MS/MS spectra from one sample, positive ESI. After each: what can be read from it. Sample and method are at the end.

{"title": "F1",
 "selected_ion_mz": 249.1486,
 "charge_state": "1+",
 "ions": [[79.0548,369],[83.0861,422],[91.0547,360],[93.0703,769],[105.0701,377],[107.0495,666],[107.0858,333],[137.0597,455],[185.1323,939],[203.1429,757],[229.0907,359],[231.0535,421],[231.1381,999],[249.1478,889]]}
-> The ion is C15H21O3+. Confidence 1.00. RT 226 s.
Peak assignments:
- 249.1478: C15H21O3+ (precursor)
- 231.1381: C15H19O2+ (H2O lost)
- 203.1429: C14H19O+ (CH2O2 lost)
- 185.1323: C14H17+ (CH2O2 + H2O lost)
- 137.0597: C8H9O2+
- 107.0858: C8H11+
- 107.0495: C7H7O+
- 105.0701: C8H9+
- 93.0703: C7H9+
- 91.0547: C7H7+
- 83.0861: C6H11+
- 79.0548: C6H7+

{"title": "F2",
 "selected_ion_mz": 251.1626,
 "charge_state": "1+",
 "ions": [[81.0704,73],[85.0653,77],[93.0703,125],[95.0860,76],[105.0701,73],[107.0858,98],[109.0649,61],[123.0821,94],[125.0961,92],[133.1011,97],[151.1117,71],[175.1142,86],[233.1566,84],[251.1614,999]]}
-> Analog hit: 5-hydroxyculmorin | CC1(C)C(O)CCC2(C)C3C(O)CC2(C)C(O)C31 | [M+H-H2O]+ | delta +13.9793 | +O -H2. That gives C15H23O3+. The scaffold is a hypothesis. RT 214 s.
Peak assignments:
- 251.1614: C15H23O3+ (precursor)
- 151.1117: C10H15O+
- 125.0961: C8H13O+
- 109.0649: C7H9O+
- 107.0858: C8H11+
- 105.0701: C8H9+
- 95.0860: C7H11+
- 93.0703: C7H9+
- 85.0653: C5H9O+
- 81.0704: C6H9+

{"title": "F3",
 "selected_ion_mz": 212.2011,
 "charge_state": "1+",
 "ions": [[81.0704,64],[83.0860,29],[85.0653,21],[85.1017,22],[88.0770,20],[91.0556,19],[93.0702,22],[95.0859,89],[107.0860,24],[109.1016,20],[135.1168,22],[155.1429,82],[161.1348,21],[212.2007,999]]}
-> The ion is C13H26NO+. Confidence 0.97. RT 220 s.
Peak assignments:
- 212.2007: C13H26NO+ (precursor)
- 155.1429: C10H19O+ (C3H7N lost)
- 135.1168: C10H15+ (C3H11NO lost)
- 109.1016: C8H13+
- 107.0860: C8H11+
- 95.0859: C7H11+
- 93.0702: C7H9+
- 85.1017: C6H13+
- 85.0653: C5H9O+
- 83.0860: C6H11+
- 81.0704: C6H9+

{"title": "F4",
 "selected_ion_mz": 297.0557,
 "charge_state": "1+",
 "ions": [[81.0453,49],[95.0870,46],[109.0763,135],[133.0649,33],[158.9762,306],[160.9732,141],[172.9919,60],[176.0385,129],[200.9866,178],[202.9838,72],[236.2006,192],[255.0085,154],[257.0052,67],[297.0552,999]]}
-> Best structure, with high confidence: imazalil, C=CCOC(Cn1ccnc1)c1ccc(Cl)cc1Cl (C14H14Cl2N2O, [M+H]+). Likely class: Benzene and substituted derivatives. Confidence 0.94. RT 222 s.
Candidates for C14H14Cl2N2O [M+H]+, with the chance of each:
- 94% imazalil, C=CCOC(Cn1ccnc1)c1ccc(Cl)cc1Cl
- 6% something else
Peak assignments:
- 297.0552: C14H15Cl2N2O+ (precursor)
- 255.0085: C11H9Cl2N2O+ (C3H6 lost)
- 200.9866: C9H7Cl2O+ (C5H8N2 lost)
- 176.0385: C11H9Cl+•
- 172.9919: C8H7Cl2+
- 158.9762: C7H5Cl2+
- 133.0649: C9H9O+
- 109.0763: C6H9N2+
- 81.0453: C4H5N2+ from *Cn1ccnc1

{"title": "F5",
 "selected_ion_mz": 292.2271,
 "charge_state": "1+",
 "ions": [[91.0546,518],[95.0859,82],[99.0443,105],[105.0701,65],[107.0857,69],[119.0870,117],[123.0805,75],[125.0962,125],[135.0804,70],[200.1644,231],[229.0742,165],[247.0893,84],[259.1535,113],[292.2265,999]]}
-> The ion is C18H30NO2+. Confidence 0.91. RT 184 s.
Candidates, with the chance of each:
- 26% Nandrolone, CC12CCC3C4CCC(=O)C=C4CCC3C1CCC2O as [M+NH4]+
- 3% CC12CCC3C4CCC(O)C=C4CCC3C1CC(O)C2N as [M+H]+
- 3% CNOC(C)(C)C=CCCC1=CCC2C(=O)CCCC12C as [M+H]+
- 68% something else
Peak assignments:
- 292.2265: C18H30NO2+ (precursor)
- 200.1644: C11H22NO2+ (C7H8 lost)
- 135.0804: C9H11O+
- 125.0962: C8H13O+
- 123.0805: C8H11O+
- 107.0857: C8H11+
- 105.0701: C8H9+
- 99.0443: C5H7O2+
- 95.0859: C7H11+
- 91.0546: C7H7+

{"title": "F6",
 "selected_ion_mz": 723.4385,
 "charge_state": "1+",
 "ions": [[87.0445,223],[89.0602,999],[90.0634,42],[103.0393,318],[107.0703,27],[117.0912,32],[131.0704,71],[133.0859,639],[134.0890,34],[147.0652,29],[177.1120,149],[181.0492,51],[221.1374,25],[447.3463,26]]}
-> Best structure, with high confidence: HO-PEG16-OH, OCCOCCOCCOCCOCCOCCOCCOCCOCCOCCOCCOCCOCCOCCOCCOCCO (C32H66O17, [M+H]+). Likely class: Organooxygen compounds. Confidence 0.93. RT 163 s.
Candidates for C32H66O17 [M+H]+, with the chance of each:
- 93% HO-PEG16-OH, OCCOCCOCCOCCOCCOCCOCCOCCOCCOCCOCCOCCOCCOCCOCCOCCO
- 7% something else
Peak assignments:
- 181.0492: C9H9O4+
- 177.1120: C8H17O4+ from *CCOCCOCCOCCO
- 131.0704: C6H11O3+
- 103.0393: C4H7O3+
- 89.0602: C4H9O2+ from *CCOCCO
- 87.0445: C4H7O2+

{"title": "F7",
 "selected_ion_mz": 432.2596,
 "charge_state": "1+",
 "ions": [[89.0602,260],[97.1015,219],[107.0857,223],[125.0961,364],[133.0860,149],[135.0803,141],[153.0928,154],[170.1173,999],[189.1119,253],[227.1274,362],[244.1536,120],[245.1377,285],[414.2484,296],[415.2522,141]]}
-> Ion C21H38NO8+, likely [M+H]+ of C21H37NO8; structure open. Confidence 0.91. RT 216 s.
Peak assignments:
- 414.2484: C21H36NO7+ (H2O lost)
- 245.1377: C12H21O5+
- 244.1536: C12H22NO4+
- 227.1274: C12H19O4+
- 189.1119: C9H17O4+
- 170.1173: C9H16NO2+
- 135.0803: C9H11O+
- 125.0961: C8H13O+
- 107.0857: C8H11+
- 97.1015: C7H13+
- 89.0602: C4H9O2+

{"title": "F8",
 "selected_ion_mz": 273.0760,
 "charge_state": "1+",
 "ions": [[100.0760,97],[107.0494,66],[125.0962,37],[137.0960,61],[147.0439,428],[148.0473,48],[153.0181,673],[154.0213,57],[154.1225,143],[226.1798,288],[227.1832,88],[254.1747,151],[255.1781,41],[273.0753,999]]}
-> Ion C15H13O5+, likely [M+H]+ of C15H12O5; structure open. Confidence 0.98. RT 218 s.
Candidates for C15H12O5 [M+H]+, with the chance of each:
- 14% naringenin, O=C1CC(c2ccc(O)cc2)Oc2cc(O)cc(O)c21
- 6% Naringenin chalcone, O=C(C=Cc1ccc(O)cc1)c1c(O)cc(O)cc1O
- 80% something else
Peak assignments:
- 273.0753: C15H13O5+ (precursor)
- 153.0181: C7H5O4+
- 147.0439: C9H7O2+
- 107.0494: C7H7O+

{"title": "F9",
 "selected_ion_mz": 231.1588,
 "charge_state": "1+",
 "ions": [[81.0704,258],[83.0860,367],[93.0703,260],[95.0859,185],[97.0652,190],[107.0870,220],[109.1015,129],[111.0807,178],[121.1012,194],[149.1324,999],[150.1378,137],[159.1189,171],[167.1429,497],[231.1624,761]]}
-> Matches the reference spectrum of Dodecanedioic acid. Formula C12H22O4, ion [M+H]+, structure O=C(O)CCCCCCCCCCC(=O)O. The spectrum does not place double bonds or branches. (Fatty Acyls). RT 240 s.
Peak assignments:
- 167.1429: C11H19O+ (CH2O2 + H2O lost)
- 149.1324: C11H17+ (CH6O4 lost)
- 121.1012: C9H13+
- 111.0807: C7H11O+
- 109.1015: C8H13+
- 97.0652: C6H9O+
- 95.0859: C7H11+
- 93.0703: C7H9+
- 83.0860: C6H11+
- 81.0704: C6H9+

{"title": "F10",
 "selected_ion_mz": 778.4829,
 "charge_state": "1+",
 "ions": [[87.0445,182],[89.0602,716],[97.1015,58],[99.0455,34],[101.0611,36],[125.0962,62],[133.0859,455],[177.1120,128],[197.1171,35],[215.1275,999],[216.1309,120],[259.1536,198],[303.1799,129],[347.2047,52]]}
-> Ion C35H72NO17+, likely [M+NH4]+ of C35H68O17; structure open. Confidence 0.96. RT 217 s.
Candidates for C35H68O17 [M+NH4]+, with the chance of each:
- 22% O=C(O)CCCCCCCC(=O)OCCOCCOCCOCCOCCOCCOCCOCCOCCOCCOCCOCCOCCO (in silico)
- 78% something else
Peak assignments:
- 303.1799: C15H27O6+
- 259.1536: C13H23O5+
- 215.1275: C11H19O4+
- 177.1120: C8H17O4+
- 125.0962: C8H13O+
- 97.1015: C7H13+
- 89.0602: C4H9O2+
- 87.0445: C4H7O2+

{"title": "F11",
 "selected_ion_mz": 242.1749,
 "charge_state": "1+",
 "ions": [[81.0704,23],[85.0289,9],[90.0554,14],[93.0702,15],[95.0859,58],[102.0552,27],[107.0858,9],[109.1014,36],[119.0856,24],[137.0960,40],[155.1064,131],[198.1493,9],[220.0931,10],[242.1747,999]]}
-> The ion is C13H24NO3+. Confidence 0.99. RT 191 s.
Peak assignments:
- 242.1747: C13H24NO3+ (precursor)
- 198.1493: C11H20NO2+ (C2H4O lost)
- 155.1064: C9H15O2+ (C4H9NO lost)
- 137.0960: C9H13O+
- 119.0856: C9H11+
- 109.1014: C8H13+
- 107.0858: C8H11+
- 102.0552: C4H8NO2+
- 95.0859: C7H11+
- 93.0702: C7H9+
- 90.0554: C3H8NO2+
- 85.0289: C4H5O2+
- 81.0704: C6H9+

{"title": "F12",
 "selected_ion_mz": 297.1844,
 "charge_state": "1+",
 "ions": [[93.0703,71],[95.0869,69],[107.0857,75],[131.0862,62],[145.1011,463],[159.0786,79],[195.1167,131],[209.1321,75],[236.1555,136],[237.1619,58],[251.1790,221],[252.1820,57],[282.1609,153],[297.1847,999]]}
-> The ion is C20H25O2+. Likely class: Prenol lipids. Confidence 1.00. RT 240 s.
Peak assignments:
- 297.1847: C20H25O2+ (precursor)
- 282.1609: C19H22O2+•
- 251.1790: C19H23+ (CH2O2 lost)
- 236.1555: C18H20+•
- 209.1321: C16H17+ (C4H8O2 lost)
- 195.1167: C15H15+
- 145.1011: C11H13+
- 131.0862: C10H11+
- 107.0857: C8H11+
- 93.0703: C7H9+

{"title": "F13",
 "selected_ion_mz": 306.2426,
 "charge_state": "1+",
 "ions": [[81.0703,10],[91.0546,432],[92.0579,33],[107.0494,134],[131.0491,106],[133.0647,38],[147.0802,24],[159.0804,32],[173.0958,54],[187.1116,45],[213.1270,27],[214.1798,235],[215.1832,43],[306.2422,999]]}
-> Ion C19H32NO2+, likely [M]+ of C19H32NO2; structure open. Confidence 0.92. RT 199 s.
Candidates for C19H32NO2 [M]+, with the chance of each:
- 14% C[N+](C)(CCCCCCCCCC(=O)O)Cc1ccccc1 (in silico)
- 86% something else
Peak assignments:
- 306.2422: C19H32NO2+ (precursor)
- 214.1798: C12H24NO2+ (C7H8 lost)
- 159.0804: C11H11O+
- 147.0802: C10H11O+
- 133.0647: C9H9O+
- 131.0491: C9H7O+
- 107.0494: C7H7O+
- 91.0546: C7H7+

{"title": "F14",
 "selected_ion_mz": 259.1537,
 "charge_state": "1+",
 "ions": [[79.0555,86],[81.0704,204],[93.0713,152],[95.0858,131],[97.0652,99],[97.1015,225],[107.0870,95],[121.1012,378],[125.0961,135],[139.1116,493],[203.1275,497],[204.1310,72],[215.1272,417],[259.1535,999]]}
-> Best ion formula, uncertain: C13H23O5+. Confidence 0.88. RT 183 s.
Peak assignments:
- 259.1535: C13H23O5+ (precursor)
- 215.1272: C11H19O4+ (C2H4O lost)
- 203.1275: C10H19O4+ (C3H4O lost)
- 139.1116: C9H15O+
- 125.0961: C8H13O+
- 121.1012: C9H13+
- 97.1015: C7H13+
- 97.0652: C6H9O+
- 95.0858: C7H11+
- 81.0704: C6H9+

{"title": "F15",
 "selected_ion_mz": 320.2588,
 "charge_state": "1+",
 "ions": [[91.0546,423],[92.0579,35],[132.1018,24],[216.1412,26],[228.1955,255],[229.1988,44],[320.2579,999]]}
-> Ion C20H34NO2+, likely [M]+ of C20H34NO2; structure open. Confidence 0.92. RT 217 s.
Candidates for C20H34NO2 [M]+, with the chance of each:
- 21% C[N+](C)(CCCCCCCCCCC(=O)O)Cc1ccccc1 (in silico)
- 79% something else
Peak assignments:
- 320.2579: C20H34NO2+ (precursor)
- 228.1955: C13H26NO2+ (C7H8 lost)
- 132.1018: C6H14NO2+
- 91.0546: C7H7+

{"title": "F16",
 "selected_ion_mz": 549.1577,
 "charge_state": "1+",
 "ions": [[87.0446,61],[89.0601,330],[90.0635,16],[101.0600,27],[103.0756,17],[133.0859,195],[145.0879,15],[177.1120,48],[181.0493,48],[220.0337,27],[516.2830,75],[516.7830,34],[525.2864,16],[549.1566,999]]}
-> Ion C24H30NaO13+, likely [M+Na]+ of C24H30O13; structure open. Likely class: Tannins. Confidence 0.95. RT 175 s.
Peak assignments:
- 549.1566: C24H30NaO13+ (precursor)
- 181.0493: C9H9O4+
- 177.1120: C8H17O4+
- 103.0756: C5H11O2+
- 101.0600: C5H9O2+
- 89.0601: C4H9O2+
- 87.0446: C4H7O2+

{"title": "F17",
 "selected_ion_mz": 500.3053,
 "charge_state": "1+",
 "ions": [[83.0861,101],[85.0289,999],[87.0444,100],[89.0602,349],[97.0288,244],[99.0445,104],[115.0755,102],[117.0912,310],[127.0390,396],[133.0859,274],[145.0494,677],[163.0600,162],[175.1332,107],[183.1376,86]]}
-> Ion C22H46NO11+, likely [M+NH4]+ of C22H42O11; structure open. Confidence 0.98. RT 241 s.
Peak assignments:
- 183.1376: C11H19O2+
- 175.1332: C9H19O3+
- 163.0600: C6H11O5+
- 145.0494: C6H9O4+
- 127.0390: C6H7O3+
- 117.0912: C6H13O2+
- 115.0755: C6H11O2+
- 99.0445: C5H7O2+
- 97.0288: C5H5O2+
- 89.0602: C4H9O2+
- 87.0444: C4H7O2+
- 85.0289: C4H5O2+
- 83.0861: C6H11+

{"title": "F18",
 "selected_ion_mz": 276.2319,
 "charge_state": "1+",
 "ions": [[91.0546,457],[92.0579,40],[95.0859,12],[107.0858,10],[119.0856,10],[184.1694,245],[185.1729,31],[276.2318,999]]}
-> Ion C18H30NO+, likely [M]+ of C18H30NO; structure open. Confidence 0.95. RT 189 s.
Candidates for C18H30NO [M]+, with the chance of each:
- 21% CC(=O)CCCCCCC[N+](C)(C)Cc1ccccc1 (in silico)
- 79% something else
Peak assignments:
- 276.2318: C18H30NO+ (precursor)
- 184.1694: C11H22NO+ (C7H8 lost)
- 91.0546: C7H7+

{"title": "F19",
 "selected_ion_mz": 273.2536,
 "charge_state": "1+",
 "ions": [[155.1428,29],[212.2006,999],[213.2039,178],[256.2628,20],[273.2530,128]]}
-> The ion is C15H33N2O2+. Confidence 0.99. RT 229 s.
Peak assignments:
- 273.2530: C15H33N2O2+ (precursor)
- 212.2006: C13H26NO+ (C2H7NO lost)

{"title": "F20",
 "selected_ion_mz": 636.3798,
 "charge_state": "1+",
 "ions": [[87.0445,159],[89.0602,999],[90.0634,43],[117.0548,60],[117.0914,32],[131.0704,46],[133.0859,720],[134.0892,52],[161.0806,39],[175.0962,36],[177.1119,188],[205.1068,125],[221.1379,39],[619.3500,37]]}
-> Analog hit: HO-PEG13-OH | OCCOCCOCCOCCOCCOCCOCCOCCOCCOCCOCCOCCOCCO | [M+NH4]+ | delta +27.9949 | +CO. Ion C27H58NO15+, neutral C27H54O15. The scaffold is a hypothesis. RT 165 s.
Peak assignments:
- 221.1379: C10H21O5+
- 205.1068: C9H17O5+
- 177.1119: C8H17O4+
- 161.0806: C7H13O4+
- 117.0914: C6H13O2+
- 117.0548: C5H9O3+
- 89.0602: C4H9O2+
- 87.0445: C4H7O2+

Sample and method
Listed for the study as a whole: Homo sapiens, environmental samples
Mass spectrometer: Orbitrap (Q-Exactive)
Study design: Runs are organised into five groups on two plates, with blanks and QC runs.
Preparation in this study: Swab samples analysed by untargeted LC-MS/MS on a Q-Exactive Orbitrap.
Material: swab
